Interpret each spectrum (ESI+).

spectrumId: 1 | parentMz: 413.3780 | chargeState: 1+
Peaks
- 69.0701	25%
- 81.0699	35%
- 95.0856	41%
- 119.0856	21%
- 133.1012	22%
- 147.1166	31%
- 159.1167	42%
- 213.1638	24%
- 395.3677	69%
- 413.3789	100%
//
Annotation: Ion formula C29H49O+; adduct and structure open. Class: Steroids and steroid derivatives. Retention 8.6 min.
Assigned peaks: 413.3789 C29H49O+ (precursor); 395.3677 C29H47+ loss of H2O; 213.1638 C16H21+; 159.1167 C12H15+; 147.1166 C11H15+; 133.1012 C10H13+; 119.0856 C9H11+; 95.0856 C7H11+; 81.0699 C6H9+; 69.0701 C5H9+

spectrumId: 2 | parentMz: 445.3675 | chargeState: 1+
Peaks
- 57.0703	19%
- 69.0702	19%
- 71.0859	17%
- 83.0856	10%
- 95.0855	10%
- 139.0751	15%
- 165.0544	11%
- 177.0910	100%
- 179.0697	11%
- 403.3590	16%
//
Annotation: Ion formula C29H49O3+; adduct and structure open. Class: Prenol lipids. Retention 8.5 min.
Assigned peaks: 179.0697 C10H11O3+; 177.0910 C11H13O2+; 165.0544 C9H9O3+; 139.0751 C8H11O2+; 95.0855 C7H11+; 83.0856 C6H11+; 71.0859 C5H11+; 69.0702 C5H9+; 57.0703 C4H9+

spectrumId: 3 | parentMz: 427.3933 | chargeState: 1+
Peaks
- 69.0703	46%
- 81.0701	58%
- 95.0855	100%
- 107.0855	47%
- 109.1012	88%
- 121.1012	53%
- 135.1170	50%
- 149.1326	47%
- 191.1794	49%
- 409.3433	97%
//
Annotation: C30H51O+; most likely C30H50O as [M+H]+. No structure assigned. Class: Prenol lipids. Retention 8.6 min.
Assigned peaks: 191.1794 C14H23+; 149.1326 C11H17+; 135.1170 C10H15+; 121.1012 C9H13+; 109.1012 C8H13+; 107.0855 C8H11+; 95.0855 C7H11+; 81.0701 C6H9+; 69.0703 C5H9+
Possible structures for C30H50O [M+H]+ (probability): Friedelin, CC1C(=O)CCC2C1(C)CCC1C2(C)CCC2(C)C3CC(C)(C)CCC3(C)CCC12C, p=0.48; Germanicol, CC1(C)C=C2C3CCC4C5(C)CCC(O)C(C)(C)C5CCC4(C)C3(C)CCC2(C)CC1, p=0.08; CC1C(=O)CCC2C1(C)CCC1(C)C3(C)CCC4(C)CCC(C)(C)CC4C3CCC21C, p=0.05; CC1CC(C)(C)CC2C1CCC1(C)C3CCC4(C)C(C)C(=O)CCC4C3(C)CCC21C, p=0.03; none of these, p=0.36

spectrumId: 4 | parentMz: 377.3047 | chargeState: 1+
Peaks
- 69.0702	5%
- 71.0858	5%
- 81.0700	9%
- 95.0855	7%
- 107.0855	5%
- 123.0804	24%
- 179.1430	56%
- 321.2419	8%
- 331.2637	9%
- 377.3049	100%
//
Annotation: C24H41O3+; most likely C24H40O3 as [M+H]+. No structure assigned. Class: Fatty Acyls. Retention 8.3 min.
Assigned peaks: 377.3049 C24H41O3+ (precursor); 331.2637 C22H35O2+ loss of C2H6O; 321.2419 C20H33O3+ loss of C4H8; 179.1430 C12H19O+; 123.0804 C8H11O+; 107.0855 C8H11+; 95.0855 C7H11+; 81.0700 C6H9+; 71.0858 C5H11+; 69.0702 C5H9+
Possible structures for C24H40O3 [M+H]+ (probability): CCCCCc1oc(C=CCCCCCCCCC(=O)OCC)c(C)c1C (in silico), p=0.16; none of these, p=0.84

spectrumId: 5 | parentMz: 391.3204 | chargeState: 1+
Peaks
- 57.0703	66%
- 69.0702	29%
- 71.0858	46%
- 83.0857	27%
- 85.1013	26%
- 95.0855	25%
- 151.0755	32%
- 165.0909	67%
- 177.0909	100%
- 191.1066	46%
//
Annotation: Tentative composition C25H43O3+. Retention 8.6 min.
Assigned peaks: 191.1066 C12H15O2+; 177.0909 C11H13O2+; 165.0909 C10H13O2+; 151.0755 C9H11O2+; 95.0855 C7H11+; 85.1013 C6H13+; 83.0857 C6H11+; 71.0858 C5H11+; 69.0702 C5H9+; 57.0703 C4H9+

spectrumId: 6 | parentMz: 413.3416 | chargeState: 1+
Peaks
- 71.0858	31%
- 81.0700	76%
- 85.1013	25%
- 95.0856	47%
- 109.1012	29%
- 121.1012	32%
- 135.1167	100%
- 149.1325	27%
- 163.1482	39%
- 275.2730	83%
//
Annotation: Ion formula C28H45O2+; adduct and structure open. Retention 8.7 min.
Assigned peaks: 275.2730 C20H35+; 163.1482 C12H19+; 149.1325 C11H17+; 135.1167 C10H15+; 121.1012 C9H13+; 109.1012 C8H13+; 95.0856 C7H11+; 85.1013 C6H13+; 81.0700 C6H9+; 71.0858 C5H11+

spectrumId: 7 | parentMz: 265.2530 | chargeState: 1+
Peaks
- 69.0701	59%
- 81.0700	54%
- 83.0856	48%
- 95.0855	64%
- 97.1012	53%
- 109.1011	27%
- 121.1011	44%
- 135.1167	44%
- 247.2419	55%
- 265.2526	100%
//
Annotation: Ion formula C18H33O+; adduct and structure open. Class: Fatty Acyls. Retention 8.3 min.
Assigned peaks: 265.2526 C18H33O+ (precursor); 247.2419 C18H31+ loss of H2O; 135.1167 C10H15+; 121.1011 C9H13+; 109.1011 C8H13+; 97.1012 C7H13+; 95.0855 C7H11+; 83.0856 C6H11+; 81.0700 C6H9+; 69.0701 C5H9+

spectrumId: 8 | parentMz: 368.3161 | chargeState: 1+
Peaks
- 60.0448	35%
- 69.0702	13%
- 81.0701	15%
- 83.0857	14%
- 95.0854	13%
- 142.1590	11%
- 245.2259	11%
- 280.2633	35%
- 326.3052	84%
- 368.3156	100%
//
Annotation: Tentative composition C22H42NO3+. Retention 8.6 min.
Assigned peaks: 368.3156 C22H42NO3+ (precursor); 326.3052 C20H40NO2+ loss of C2H2O; 280.2633 C18H34NO+ loss of C4H8O2; 142.1590 C9H20N+; 95.0854 C7H11+; 83.0857 C6H11+; 81.0701 C6H9+; 69.0702 C5H9+; 60.0448 C2H6NO+

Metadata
Source given for the study: environmental samples
MS platform: Q Exactive
Method: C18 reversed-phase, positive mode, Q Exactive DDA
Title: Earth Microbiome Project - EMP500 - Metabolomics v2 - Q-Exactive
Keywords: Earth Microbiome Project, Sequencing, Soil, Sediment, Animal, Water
